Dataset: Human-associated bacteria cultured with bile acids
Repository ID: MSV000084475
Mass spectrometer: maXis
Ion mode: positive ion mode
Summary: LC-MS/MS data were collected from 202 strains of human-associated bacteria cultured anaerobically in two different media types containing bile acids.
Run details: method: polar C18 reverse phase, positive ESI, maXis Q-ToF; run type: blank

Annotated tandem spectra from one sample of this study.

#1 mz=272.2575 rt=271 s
86.0594 | 15 C4H8NO+; 100.0750 | 21 C5H10NO+; 102.0891 | 24; 106.0845 | 15; 118.0851 | 10
138.9162 | 11; 158.9277 | 11; 190.9294 | 9; 254.2473 | 100 C16H32NO+ (H2O lost); 255.2559 | 33
256.2683 | 34; 257.0211 | 10; 270.3405 | 10; 272.2584 | 21 C16H34NO2+ (precursor)
Assignment: Ion formula C16H34NO2+; adduct and structure open. Estimated probability 0.94.

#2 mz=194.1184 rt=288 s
79.0536 | 5 C6H7+; 85.0639 | 7 C5H9O+; 92.8996 | 5; 105.0443 | 7; 107.0486 | 55 C7H7O+ (C4H9NO lost)
107.9296 | 6; 123.0400 | 7; 128.0160 | 6; 134.9242 | 5; 135.0444 | 100 C8H7O2+ (C3H9N lost)
136.1021 | 5; 141.0198 | 5; 154.0724 | 6; 171.1234 | 6
Assignment: Ion formula C11H16NO2+; adduct and structure open. Estimated probability 0.92.

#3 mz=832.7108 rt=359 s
90.9734 | 14; 124.9988 | 12; 126.0905 | 11 C7H12NO+; 184.0741 | 100 C5H15NO4P+; 185.0700 | 12
246.1003 | 11; 305.1155 | 14; 375.1718 | 12; 400.8707 | 12; 442.8535 | 18
470.8150 | 12; 504.1541 | 12; 564.8917 | 15; 707.4395 | 14
Assignment: Level 3: PC O-40:0 | C48H98NO7P | [M+H]+.
